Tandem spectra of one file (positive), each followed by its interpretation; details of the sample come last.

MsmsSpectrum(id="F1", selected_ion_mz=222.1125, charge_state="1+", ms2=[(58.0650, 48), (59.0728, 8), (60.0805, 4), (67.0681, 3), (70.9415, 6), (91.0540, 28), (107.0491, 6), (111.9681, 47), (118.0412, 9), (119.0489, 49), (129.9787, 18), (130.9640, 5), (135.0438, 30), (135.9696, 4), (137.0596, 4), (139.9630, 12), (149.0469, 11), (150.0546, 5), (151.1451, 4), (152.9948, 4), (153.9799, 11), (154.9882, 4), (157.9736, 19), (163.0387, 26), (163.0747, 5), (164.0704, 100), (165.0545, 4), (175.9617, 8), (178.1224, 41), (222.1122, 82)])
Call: Composition C12H16NO3+; not identified further. Confidence 0.97. Observed at 9.4 min.
Assigned peaks: m/z 222.1122 C12H16NO3+ (precursor) | m/z 178.1224 C11H16NO+ (CO2 lost) | m/z 165.0545 C9H9O3+ (C3H7N lost) | m/z 164.0704 C9H10NO2+ (C3H6O lost) | m/z 163.0747 C10H11O2+ (C2H5NO lost) | m/z 163.0387 C9H7O3+ (C3H9N lost) | m/z 150.0546 C8H8NO2+ (C4H8O lost) | m/z 149.0469 C8H7NO2+• | m/z 137.0596 C8H9O2+ (C4H7NO lost) | m/z 135.0438 C8H7O2+ (C4H9NO lost) | m/z 119.0489 C8H7O+ (C4H9NO2 lost) | m/z 107.0491 C7H7O+ (C5H9NO2 lost) | m/z 91.0540 C7H7+ (C5H9NO3 lost) | m/z 60.0805 C3H10N+ (C9H6O3 lost) | m/z 58.0650 C3H8N+ (C9H8O3 lost)

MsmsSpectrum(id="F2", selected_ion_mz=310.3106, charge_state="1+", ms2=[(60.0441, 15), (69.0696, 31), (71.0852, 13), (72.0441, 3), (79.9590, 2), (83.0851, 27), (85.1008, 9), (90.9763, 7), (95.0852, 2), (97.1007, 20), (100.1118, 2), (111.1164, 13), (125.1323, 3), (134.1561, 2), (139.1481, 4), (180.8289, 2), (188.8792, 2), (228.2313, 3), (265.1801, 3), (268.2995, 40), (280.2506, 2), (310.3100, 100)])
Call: Composition C20H40NO+; not identified further. Confidence 1.00. Observed at 9.3 min.
Candidates for C20H39NO [M+H]+, with the chance of each: N-[(Z)-octadec-9-enyl]acetamide, CCCCCCCCC=CCCCCCCCCNC(C)=O, p=30% | not listed, p=70%
Assigned peaks: m/z 310.3100 C20H40NO+ (precursor) | m/z 268.2995 C18H38N+ (C2H2O lost) | m/z 228.2313 C14H30NO+ (C6H10 lost) | m/z 139.1481 C10H19+ (C10H21NO lost) | m/z 125.1323 C9H17+ (C11H23NO lost) | m/z 111.1164 C8H15+ (C12H25NO lost) | m/z 100.1118 C6H14N+ | m/z 97.1007 C7H13+ | m/z 95.0852 C7H11+ | m/z 85.1008 C6H13+ | m/z 83.0851 C6H11+ | m/z 72.0441 C3H6NO+ | m/z 71.0852 C5H11+ | m/z 69.0696 C5H9+ | m/z 60.0441 C2H6NO+

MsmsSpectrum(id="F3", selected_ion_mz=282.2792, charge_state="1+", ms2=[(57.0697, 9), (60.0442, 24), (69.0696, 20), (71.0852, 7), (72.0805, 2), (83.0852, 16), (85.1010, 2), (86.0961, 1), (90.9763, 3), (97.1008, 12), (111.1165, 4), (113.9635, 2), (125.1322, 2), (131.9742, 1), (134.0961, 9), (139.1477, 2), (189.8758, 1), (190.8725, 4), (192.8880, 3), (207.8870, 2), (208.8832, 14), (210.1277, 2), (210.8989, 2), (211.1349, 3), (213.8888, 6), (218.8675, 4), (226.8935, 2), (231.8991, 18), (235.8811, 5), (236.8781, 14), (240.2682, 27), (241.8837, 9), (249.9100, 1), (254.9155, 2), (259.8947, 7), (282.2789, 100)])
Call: Composition C18H36NO+; not identified further. Confidence 1.00. Observed at 9.4 min.
Candidates, with the chance of each: CCCCCCC=CCCCCCCCCNC(C)=O as [M+H]+ (in silico), p=9% | N-[(2S,3R)-3-hydroxyhexadecan-2-yl]acetamide, CCCCCCCCCCCCCC(O)C(C)NC(C)=O as [M+H-H2O]+, p=3% | not listed, p=88%
Assigned peaks: m/z 282.2789 C18H36NO+ (precursor) | m/z 240.2682 C16H34N+ (C2H2O lost) | m/z 139.1477 C10H19+ (C8H17NO lost) | m/z 125.1322 C9H17+ (C9H19NO lost) | m/z 111.1165 C8H15+ (C10H21NO lost) | m/z 97.1008 C7H13+ (C11H23NO lost) | m/z 86.0961 C5H12N+ (C13H24O lost) | m/z 85.1010 C6H13+ (C12H23NO lost) | m/z 83.0852 C6H11+ (C12H25NO lost) | m/z 72.0805 C4H10N+ | m/z 71.0852 C5H11+ | m/z 69.0696 C5H9+ | m/z 60.0442 C2H6NO+ | m/z 57.0697 C4H9+

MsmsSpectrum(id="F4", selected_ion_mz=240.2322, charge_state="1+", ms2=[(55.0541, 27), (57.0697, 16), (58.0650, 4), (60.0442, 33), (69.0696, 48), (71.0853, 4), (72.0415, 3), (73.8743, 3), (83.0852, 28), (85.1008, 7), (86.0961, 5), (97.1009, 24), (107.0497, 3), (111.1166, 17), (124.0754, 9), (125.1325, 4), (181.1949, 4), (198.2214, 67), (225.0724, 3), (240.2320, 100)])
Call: Composition C15H30NO+; not identified further. Confidence 1.00. Observed at 9.3 min.
Assigned peaks: m/z 240.2320 C15H30NO+ (precursor) | m/z 198.2214 C13H28N+ (C2H2O lost) | m/z 181.1949 C13H25+ (C2H5NO lost) | m/z 125.1325 C9H17+ (C6H13NO lost) | m/z 111.1166 C8H15+ (C7H15NO lost) | m/z 97.1009 C7H13+ (C8H17NO lost) | m/z 86.0961 C5H12N+ (C10H18O lost) | m/z 85.1008 C6H13+ (C9H17NO lost) | m/z 83.0852 C6H11+ (C9H19NO lost) | m/z 71.0853 C5H11+ (C10H19NO lost) | m/z 69.0696 C5H9+ (C10H21NO lost) | m/z 60.0442 C2H6NO+ (C13H24 lost) | m/z 58.0650 C3H8N+ (C12H22O lost) | m/z 57.0697 C4H9+ (C11H21NO lost) | m/z 55.0541 C4H7+ (C11H23NO lost)

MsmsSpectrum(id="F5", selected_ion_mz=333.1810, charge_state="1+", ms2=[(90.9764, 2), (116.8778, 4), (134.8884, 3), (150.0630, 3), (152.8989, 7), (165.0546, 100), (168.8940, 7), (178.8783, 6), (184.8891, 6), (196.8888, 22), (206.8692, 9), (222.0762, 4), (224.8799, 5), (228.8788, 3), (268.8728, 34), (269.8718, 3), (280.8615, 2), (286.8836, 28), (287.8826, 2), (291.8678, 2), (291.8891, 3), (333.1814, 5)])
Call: Isoxaben, CCC(C)(CC)c1cc(NC(=O)c2c(OC)cccc2OC)on1 or a close isomer (C18H24N2O4, [M+H]+). Confidence 0.92. Observed at 9.5 min.
Candidates for C18H24N2O4 [M+H]+, with the chance of each: Isoxaben, CCC(C)(CC)c1cc(NC(=O)c2c(OC)cccc2OC)on1, p=31% | not listed, p=69%
Assigned peaks: m/z 333.1814 C18H25N2O4+ (precursor) | m/z 222.0762 C11H12NO4+ (C7H13N lost) | m/z 165.0546 C9H9O3+ (C9H16N2O lost)

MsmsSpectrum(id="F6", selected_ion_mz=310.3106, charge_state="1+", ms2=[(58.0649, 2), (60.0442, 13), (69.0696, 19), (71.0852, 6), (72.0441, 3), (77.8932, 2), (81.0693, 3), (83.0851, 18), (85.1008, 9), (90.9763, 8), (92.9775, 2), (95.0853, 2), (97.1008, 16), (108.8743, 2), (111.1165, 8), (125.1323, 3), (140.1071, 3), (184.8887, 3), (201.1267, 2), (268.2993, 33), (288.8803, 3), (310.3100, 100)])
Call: Composition C20H40NO+; not identified further. Confidence 1.00. Observed at 9.4 min.
Candidates for C20H39NO [M+H]+, with the chance of each: N-[(Z)-octadec-9-enyl]acetamide, CCCCCCCCC=CCCCCCCCCNC(C)=O, p=30% | not listed, p=70%
Assigned peaks: m/z 310.3100 C20H40NO+ (precursor) | m/z 268.2993 C18H38N+ (C2H2O lost) | m/z 140.1071 C8H14NO+ (C12H26 lost) | m/z 125.1323 C9H17+ (C11H23NO lost) | m/z 111.1165 C8H15+ (C12H25NO lost) | m/z 97.1008 C7H13+ | m/z 95.0853 C7H11+ | m/z 85.1008 C6H13+ | m/z 83.0851 C6H11+ | m/z 81.0693 C6H9+ | m/z 72.0441 C3H6NO+ | m/z 71.0852 C5H11+ | m/z 69.0696 C5H9+ | m/z 60.0442 C2H6NO+ | m/z 58.0649 C3H8N+

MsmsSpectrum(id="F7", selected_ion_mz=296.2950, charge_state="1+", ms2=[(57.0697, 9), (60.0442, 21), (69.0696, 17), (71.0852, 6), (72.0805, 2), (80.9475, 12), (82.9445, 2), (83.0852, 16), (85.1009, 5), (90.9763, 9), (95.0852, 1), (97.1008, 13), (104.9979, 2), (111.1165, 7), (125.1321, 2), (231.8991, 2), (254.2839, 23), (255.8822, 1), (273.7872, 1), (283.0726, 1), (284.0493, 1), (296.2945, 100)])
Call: Composition C19H38NO+; not identified further. Confidence 1.00. Observed at 9.5 min.
Assigned peaks: m/z 296.2945 C19H38NO+ (precursor) | m/z 254.2839 C17H36N+ (C2H2O lost) | m/z 125.1321 C9H17+ (C10H21NO lost) | m/z 111.1165 C8H15+ (C11H23NO lost) | m/z 97.1008 C7H13+ (C12H25NO lost) | m/z 95.0852 C7H11+ | m/z 85.1009 C6H13+ | m/z 83.0852 C6H11+ | m/z 72.0805 C4H10N+ | m/z 71.0852 C5H11+ | m/z 69.0696 C5H9+ | m/z 60.0442 C2H6NO+ | m/z 57.0697 C4H9+

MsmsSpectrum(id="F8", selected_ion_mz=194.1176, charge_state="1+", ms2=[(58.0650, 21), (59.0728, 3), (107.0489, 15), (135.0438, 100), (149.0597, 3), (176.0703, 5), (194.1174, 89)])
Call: Likely formula C11H16NO2 ([M]+, ion C11H16NO2+). Confidence 0.87. Observed at 9.5 min.
Candidates for C11H16NO2 [M]+, with the chance of each: (4-carboxyphenyl)methyl-trimethylazanium, C[N+](C)(C)Cc1ccc(C(=O)O)cc1, p=57% | (3-carboxyphenyl)methyl-trimethylazanium, C[N+](C)(C)Cc1cccc(C(=O)O)c1, p=6% | not listed, p=37%
Assigned peaks: m/z 194.1174 C11H16NO2+ (precursor) | m/z 135.0438 C8H7O2+ (C3H9N lost) | m/z 107.0489 C7H7O+ (C4H9NO lost) | m/z 58.0650 C3H8N+ (C8H8O2 lost)

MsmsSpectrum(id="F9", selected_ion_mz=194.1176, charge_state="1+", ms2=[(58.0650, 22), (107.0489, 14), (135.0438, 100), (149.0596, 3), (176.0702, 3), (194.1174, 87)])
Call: Likely formula C11H16NO2 ([M]+, ion C11H16NO2+). Confidence 0.88. Observed at 9.4 min.
Candidates for C11H16NO2 [M]+, with the chance of each: (4-carboxyphenyl)methyl-trimethylazanium, C[N+](C)(C)Cc1ccc(C(=O)O)cc1, p=57% | (3-carboxyphenyl)methyl-trimethylazanium, C[N+](C)(C)Cc1cccc(C(=O)O)c1, p=6% | not listed, p=37%
Assigned peaks: m/z 194.1174 C11H16NO2+ (precursor) | m/z 135.0438 C8H7O2+ (C3H9N lost) | m/z 107.0489 C7H7O+ (C4H9NO lost) | m/z 58.0650 C3H8N+ (C8H8O2 lost)

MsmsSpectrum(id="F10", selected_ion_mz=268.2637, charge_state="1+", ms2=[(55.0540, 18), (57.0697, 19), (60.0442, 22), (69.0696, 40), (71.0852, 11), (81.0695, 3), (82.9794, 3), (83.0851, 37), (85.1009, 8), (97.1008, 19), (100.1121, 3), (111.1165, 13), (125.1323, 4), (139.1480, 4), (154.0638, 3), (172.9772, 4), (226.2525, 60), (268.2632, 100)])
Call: Composition C17H34NO+; not identified further. Confidence 1.00. Observed at 9.3 min.
Assigned peaks: m/z 268.2632 C17H34NO+ (precursor) | m/z 226.2525 C15H32N+ (C2H2O lost) | m/z 139.1480 C10H19+ (C7H15NO lost) | m/z 125.1323 C9H17+ (C8H17NO lost) | m/z 111.1165 C8H15+ (C9H19NO lost) | m/z 100.1121 C6H14N+ (C11H20O lost) | m/z 97.1008 C7H13+ (C10H21NO lost) | m/z 85.1009 C6H13+ (C11H21NO lost) | m/z 83.0851 C6H11+ (C11H23NO lost) | m/z 81.0695 C6H9+ (C11H25NO lost) | m/z 71.0852 C5H11+ (C12H23NO lost) | m/z 69.0696 C5H9+ (C12H25NO lost) | m/z 60.0442 C2H6NO+ | m/z 57.0697 C4H9+ | m/z 55.0540 C4H7+

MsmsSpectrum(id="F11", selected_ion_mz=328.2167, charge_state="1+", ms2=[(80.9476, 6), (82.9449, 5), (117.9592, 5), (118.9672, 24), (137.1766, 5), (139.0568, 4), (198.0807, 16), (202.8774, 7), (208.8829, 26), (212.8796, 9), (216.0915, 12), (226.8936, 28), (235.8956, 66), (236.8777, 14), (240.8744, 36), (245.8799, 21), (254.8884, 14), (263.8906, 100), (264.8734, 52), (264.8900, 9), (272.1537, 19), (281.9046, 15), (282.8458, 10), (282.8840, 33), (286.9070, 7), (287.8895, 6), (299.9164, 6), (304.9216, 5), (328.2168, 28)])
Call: Not annotated. Observed at 9.5 min.

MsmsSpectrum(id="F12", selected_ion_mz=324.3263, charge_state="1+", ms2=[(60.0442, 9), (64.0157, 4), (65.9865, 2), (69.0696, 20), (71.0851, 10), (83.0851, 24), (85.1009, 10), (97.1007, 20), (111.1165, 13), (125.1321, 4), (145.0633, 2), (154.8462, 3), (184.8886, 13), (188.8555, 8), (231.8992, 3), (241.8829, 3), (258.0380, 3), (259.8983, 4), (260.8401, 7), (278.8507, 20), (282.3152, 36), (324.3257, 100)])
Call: Composition C21H42NO+; not identified further. Confidence 0.96. Observed at 9.3 min.
Assigned peaks: m/z 324.3257 C21H42NO+ (precursor) | m/z 282.3152 C19H40N+ (C2H2O lost) | m/z 125.1321 C9H17+ (C12H25NO lost) | m/z 111.1165 C8H15+ | m/z 97.1007 C7H13+ | m/z 85.1009 C6H13+ | m/z 83.0851 C6H11+ | m/z 71.0851 C5H11+ | m/z 69.0696 C5H9+ | m/z 60.0442 C2H6NO+

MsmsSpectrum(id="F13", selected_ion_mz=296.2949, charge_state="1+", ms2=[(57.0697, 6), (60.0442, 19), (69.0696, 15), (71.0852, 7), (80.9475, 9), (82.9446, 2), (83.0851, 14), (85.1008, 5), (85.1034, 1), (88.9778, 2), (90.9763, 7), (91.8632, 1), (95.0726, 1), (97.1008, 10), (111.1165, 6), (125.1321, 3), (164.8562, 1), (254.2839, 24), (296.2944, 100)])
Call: Composition C19H38NO+; not identified further. Confidence 1.00. Observed at 9.4 min.
Assigned peaks: m/z 296.2944 C19H38NO+ (precursor) | m/z 254.2839 C17H36N+ (C2H2O lost) | m/z 125.1321 C9H17+ (C10H21NO lost) | m/z 111.1165 C8H15+ (C11H23NO lost) | m/z 97.1008 C7H13+ (C12H25NO lost) | m/z 85.1008 C6H13+ | m/z 83.0851 C6H11+ | m/z 71.0852 C5H11+ | m/z 69.0696 C5H9+ | m/z 60.0442 C2H6NO+ | m/z 57.0697 C4H9+

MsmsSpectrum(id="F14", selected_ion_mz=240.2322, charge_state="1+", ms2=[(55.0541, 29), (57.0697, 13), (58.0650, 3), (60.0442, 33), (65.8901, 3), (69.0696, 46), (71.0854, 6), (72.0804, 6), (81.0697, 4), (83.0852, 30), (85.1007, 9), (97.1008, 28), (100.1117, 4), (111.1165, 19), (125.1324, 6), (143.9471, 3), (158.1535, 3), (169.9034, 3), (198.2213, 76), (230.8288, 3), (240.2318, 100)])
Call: Composition C15H30NO+; not identified further. Confidence 1.00. Observed at 9.4 min.
Assigned peaks: m/z 240.2318 C15H30NO+ (precursor) | m/z 198.2213 C13H28N+ (C2H2O lost) | m/z 125.1324 C9H17+ (C6H13NO lost) | m/z 111.1165 C8H15+ (C7H15NO lost) | m/z 100.1117 C6H14N+ (C9H16O lost) | m/z 97.1008 C7H13+ (C8H17NO lost) | m/z 85.1007 C6H13+ (C9H17NO lost) | m/z 83.0852 C6H11+ (C9H19NO lost) | m/z 81.0697 C6H9+ (C9H21NO lost) | m/z 72.0804 C4H10N+ (C11H20O lost) | m/z 71.0854 C5H11+ (C10H19NO lost) | m/z 69.0696 C5H9+ (C10H21NO lost) | m/z 60.0442 C2H6NO+ (C13H24 lost) | m/z 58.0650 C3H8N+ (C12H22O lost) | m/z 57.0697 C4H9+ (C11H21NO lost) | m/z 55.0541 C4H7+ (C11H23NO lost)

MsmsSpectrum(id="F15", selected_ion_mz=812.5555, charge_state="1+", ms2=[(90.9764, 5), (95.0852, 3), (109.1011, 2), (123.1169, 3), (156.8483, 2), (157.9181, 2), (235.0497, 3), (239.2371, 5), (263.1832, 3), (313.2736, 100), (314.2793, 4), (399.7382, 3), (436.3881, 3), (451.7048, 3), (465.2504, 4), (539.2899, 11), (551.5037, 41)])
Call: Head-group and chain ions give sulfoquinovosyldiacylglycerol: SQDG 16:0_16:0, C41H78O12S, [M+NH4]+. Observed at 9.4 min.
Assigned peaks: m/z 551.5037 C35H67O4+ | m/z 313.2736 C19H37O3+ | m/z 239.2371 C16H31O+

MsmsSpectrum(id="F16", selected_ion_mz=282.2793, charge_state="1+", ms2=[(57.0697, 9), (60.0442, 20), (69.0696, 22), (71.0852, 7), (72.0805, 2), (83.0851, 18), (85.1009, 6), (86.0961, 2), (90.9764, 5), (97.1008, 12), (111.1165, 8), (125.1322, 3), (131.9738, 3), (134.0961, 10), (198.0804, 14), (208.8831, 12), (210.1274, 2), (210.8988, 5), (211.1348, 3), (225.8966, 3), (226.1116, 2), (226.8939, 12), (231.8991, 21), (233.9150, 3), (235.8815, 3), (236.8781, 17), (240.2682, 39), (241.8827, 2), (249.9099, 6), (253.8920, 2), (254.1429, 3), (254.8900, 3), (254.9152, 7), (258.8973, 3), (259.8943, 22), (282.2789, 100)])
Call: Composition C18H36NO+; not identified further. Confidence 1.00. Observed at 9.5 min.
Candidates, with the chance of each: CCCCCCC=CCCCCCCCCNC(C)=O as [M+H]+ (in silico), p=9% | N-[(2S,3R)-3-hydroxyhexadecan-2-yl]acetamide, CCCCCCCCCCCCCC(O)C(C)NC(C)=O as [M+H-H2O]+, p=3% | not listed, p=88%
Assigned peaks: m/z 282.2789 C18H36NO+ (precursor) | m/z 240.2682 C16H34N+ (C2H2O lost) | m/z 125.1322 C9H17+ (C9H19NO lost) | m/z 111.1165 C8H15+ (C10H21NO lost) | m/z 97.1008 C7H13+ (C11H23NO lost) | m/z 86.0961 C5H12N+ (C13H24O lost) | m/z 85.1009 C6H13+ (C12H23NO lost) | m/z 83.0851 C6H11+ (C12H25NO lost) | m/z 72.0805 C4H10N+ | m/z 71.0852 C5H11+ | m/z 69.0696 C5H9+ | m/z 60.0442 C2H6NO+ | m/z 57.0697 C4H9+

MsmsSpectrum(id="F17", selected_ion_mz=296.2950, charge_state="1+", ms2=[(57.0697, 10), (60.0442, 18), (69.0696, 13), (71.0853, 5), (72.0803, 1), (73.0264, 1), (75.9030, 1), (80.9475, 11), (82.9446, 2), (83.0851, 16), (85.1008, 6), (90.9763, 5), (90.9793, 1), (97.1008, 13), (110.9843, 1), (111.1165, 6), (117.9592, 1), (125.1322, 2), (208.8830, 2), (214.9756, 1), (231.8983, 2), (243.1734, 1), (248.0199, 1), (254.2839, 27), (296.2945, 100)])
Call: Composition C19H38NO+; not identified further. Confidence 1.00. Observed at 9.3 min.
Assigned peaks: m/z 296.2945 C19H38NO+ (precursor) | m/z 254.2839 C17H36N+ (C2H2O lost) | m/z 125.1322 C9H17+ (C10H21NO lost) | m/z 111.1165 C8H15+ (C11H23NO lost) | m/z 97.1008 C7H13+ (C12H25NO lost) | m/z 85.1008 C6H13+ | m/z 83.0851 C6H11+ | m/z 72.0803 C4H10N+ | m/z 71.0853 C5H11+ | m/z 69.0696 C5H9+ | m/z 60.0442 C2H6NO+ | m/z 57.0697 C4H9+

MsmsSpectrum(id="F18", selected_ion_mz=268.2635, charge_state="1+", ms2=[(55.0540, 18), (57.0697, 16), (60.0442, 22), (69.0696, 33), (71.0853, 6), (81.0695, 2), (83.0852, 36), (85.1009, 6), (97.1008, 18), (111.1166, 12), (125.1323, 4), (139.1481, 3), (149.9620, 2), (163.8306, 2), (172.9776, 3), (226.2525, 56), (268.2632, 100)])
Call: Likely formula C17H33NO ([M+H]+, ion C17H34NO+). Confidence 0.78. Observed at 9.4 min.
Candidates for C17H33NO [M+H]+, with the chance of each: N-[(E)-pentadec-2-enyl]acetamide, CCCCCCCCCCCCC=CCNC(C)=O, p=26% | not listed, p=74%
Assigned peaks: m/z 268.2632 C17H34NO+ (precursor) | m/z 226.2525 C15H32N+ (C2H2O lost) | m/z 139.1481 C10H19+ (C7H15NO lost) | m/z 125.1323 C9H17+ (C8H17NO lost) | m/z 111.1166 C8H15+ (C9H19NO lost) | m/z 97.1008 C7H13+ (C10H21NO lost) | m/z 85.1009 C6H13+ (C11H21NO lost) | m/z 83.0852 C6H11+ (C11H23NO lost) | m/z 81.0695 C6H9+ (C11H25NO lost) | m/z 71.0853 C5H11+ (C12H23NO lost) | m/z 69.0696 C5H9+ (C12H25NO lost) | m/z 60.0442 C2H6NO+ | m/z 57.0697 C4H9+ | m/z 55.0540 C4H7+

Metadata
Instrument: Orbitrap Fusion Lumos
Study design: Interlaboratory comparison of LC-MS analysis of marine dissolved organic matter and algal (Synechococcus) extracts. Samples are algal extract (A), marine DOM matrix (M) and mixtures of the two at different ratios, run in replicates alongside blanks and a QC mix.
Run type: blank
Method: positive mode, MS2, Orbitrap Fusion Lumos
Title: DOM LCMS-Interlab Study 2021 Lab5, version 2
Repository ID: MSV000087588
